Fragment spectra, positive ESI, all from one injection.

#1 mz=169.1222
57.0705 3, 67.0548 8 C5H7+ loss of C5H10O2, 71.0496 43 C4H7O+ loss of C6H10O, 71.0860 55 C5H11+ loss of C5H6O2, 81.0703 18 C6H9+ loss of C4H8O2, 95.0858 3, 99.0807 39 C6H11O+ loss of C4H6O, 123.1166 3, 141.1272 100 C9H17O+ loss of CO, 154.0622 13
What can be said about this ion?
The ion is C10H17O2+. It comes off at 2.9 min.

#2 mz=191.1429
81.0703 18 C6H9+ loss of C7H10O, 93.0703 19 C7H9+ loss of C6H10O, 95.0859 25 C7H11+ loss of C6H8O, 107.0856 35 C8H11+ loss of C5H8O, 109.1012 24 C8H13+ loss of C5H6O, 121.1010 36 C9H13+ loss of C4H6O, 135.1169 29 C10H15+ loss of C3H4O, 149.1325 17 C11H17+ loss of C2H2O, 173.1324 42 C13H17+ loss of H2O, 191.1427 100 C13H19O+ precursor
What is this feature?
The ion is C13H19O+. It comes off at 2.9 min.

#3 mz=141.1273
53.0028 3, 55.0548 4 C4H7+ loss of C5H10O, 57.0706 3, 67.0548 9 C5H7+ loss of C4H10O, 71.0497 62 C4H7O+ loss of C5H10, 71.0860 100 C5H11+ loss of C4H6O, 81.0703 21 C6H9+ loss of C3H8O, 95.0857 4, 99.0807 40 C6H11O+ loss of C3H6, 141.1272 49 C9H17O+ precursor
Annotation?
The ion is C9H17O+. May be an in-source fragment. Possibly an in-source product of scan 1. It comes off at 2.9 min.

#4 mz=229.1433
57.0342 16 C3H5O+ loss of C9H16O3, 67.0547 22 C5H7+ loss of C7H14O4, 85.0288 18 C4H5O2+ loss of C8H16O2, 93.0702 19 C7H9+ loss of C5H12O4, 95.0858 100 C7H11+ loss of C5H10O4, 109.1014 49 C8H13+ loss of C4H8O4, 119.0856 24 C9H11+ loss of C3H10O4, 137.0960 27 C9H13O+ loss of C3H8O3, 155.1065 77 C9H15O2+ loss of C3H6O2, 229.1428 32 C12H21O4+ precursor
Annotation?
Likely formula C12H20O4 ([M+H]+, ion C12H21O4+). It comes off at 3.0 min.

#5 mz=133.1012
55.0185 6, 55.0549 6 C4H7+ loss of C6H6, 56.9655 8, 67.0549 3, 79.0546 5 C6H7+ loss of C4H6, 88.0220 62, 91.0546 28 C7H7+ loss of C3H6, 105.0701 100 C8H9+ loss of C2H4, 131.0851 4, 133.1010 49 C10H13+ precursor
Which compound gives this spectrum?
The ion is C10H13+. It comes off at 3.0 min.

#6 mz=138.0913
55.9350 8, 68.0501 62 C4H6N+ loss of C4H6O, 96.0448 4 C5H6NO+ loss of C3H6, 96.0890 4, 120.0443 7, 123.0679 29 C7H9NO+•, 128.9510 6, 138.0912 100 C8H12NO+ precursor
Which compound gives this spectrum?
Likely formula C8H11NO ([M+H]+, ion C8H12NO+). It comes off at 3.0 min.
Ranked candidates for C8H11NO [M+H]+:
4-Dimethylaminophenol, CN(C)c1ccc(O)cc1, p=28%
2-Methoxy-5-methylaniline, COc1ccc(C)cc1N, p=3%
something else, p=69%

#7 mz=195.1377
57.0704 16 C4H9+ loss of C8H10O2, 79.0547 60 C6H7+ loss of C6H12O2, 81.0703 22 C6H9+ loss of C6H10O2, 83.0497 19 C5H7O+ loss of C7H12O, 93.0702 71 C7H9+ loss of C5H10O2, 95.0857 13 C7H11+ loss of C5H8O2, 107.0857 33 C8H11+ loss of C4H8O2, 125.0597 20 C7H9O2+ loss of C5H10, 135.1167 100 C10H15+ loss of C2H4O2, 149.1325 13 C11H17+ loss of CH2O2
What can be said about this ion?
The ion is C12H19O2+. It comes off at 3.1 min.

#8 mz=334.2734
58.0657 100 C3H8N+, 72.0811 3, 74.0969 5 C4H12N+, 91.0546 77 C7H7+, 130.0651 6 C9H8N+, 171.1377 5 C10H19O2+ loss of C11H17N, 181.1579 2, 226.2157 2, 334.2732 88 C21H36NO2+ precursor
Annotation?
Likely formula C21H36NO2 ([M]+, ion C21H36NO2+). Class: Benzene and substituted derivatives. It comes off at 3.1 min.

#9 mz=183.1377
67.0548 38 C5H7+ loss of C6H12O2, 69.0704 12 C5H9+ loss of C6H10O2, 81.0703 100 C6H9+ loss of C5H10O2, 95.0858 66 C7H11+ loss of C4H8O2, 123.1167 5 C9H15+ loss of C2H4O2, 137.1323 46 C10H17+ loss of CH2O2, 147.1166 10 C11H15+ loss of 2 H2O, 165.1272 9 C11H17O+ loss of H2O, 165.9779 7, 183.1372 5 C11H19O2+ precursor
What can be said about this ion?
The ion is C11H19O2+. It comes off at 3.2 min.

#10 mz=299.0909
252.0774 4, 253.0852 10, 281.0804 100 C17H13O4+ loss of H2O, 281.1169 3, 283.0277 2, 285.0259 4, 299.0943 8 C17H15O5+ precursor
Which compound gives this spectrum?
Likely formula C17H14O5 ([M+H]+, ion C17H15O5+). It comes off at 3.2 min.

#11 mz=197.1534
57.0705 60 C4H9+ loss of C8H12O2, 67.0548 35 C5H7+ loss of C7H14O2, 69.0704 15 C5H9+ loss of C7H12O2, 71.0497 40 C4H7O+ loss of C8H14O, 72.0813 14, 81.0703 57 C6H9+ loss of C6H12O2, 95.0858 100 C7H11+ loss of C5H10O2, 109.1013 31 C8H13+ loss of C4H8O2, 151.1479 17 C11H19+ loss of CH2O2, 169.1584 79 C11H21O+ loss of CO
Identity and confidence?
The ion is C12H21O2+. It comes off at 3.2 min.

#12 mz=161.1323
67.0548 11 C5H7+ loss of C7H10, 81.0704 17 C6H9+ loss of C6H8, 91.0546 36 C7H7+ loss of C5H10, 93.0702 13 C7H9+ loss of C5H8, 95.0859 7 C7H11+ loss of C5H6, 105.0701 59 C8H9+ loss of C4H8, 119.0856 87 C9H11+ loss of C3H6, 133.0647 9, 133.1011 52 C10H13+ loss of C2H4, 161.1323 100 C12H17+ precursor
What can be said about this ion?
The ion is C12H17+. It comes off at 3.3 min.

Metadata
Sample origin: Streptomyces sp.
Mass spectrometer: Q Exactive HF
Study design: Non-targeted metabolomics of extracts from Streptomyces isolates, intended for natural product discovery in a teaching class. Extracts of several isolates are compared with a media blank and a QC mix.
Project: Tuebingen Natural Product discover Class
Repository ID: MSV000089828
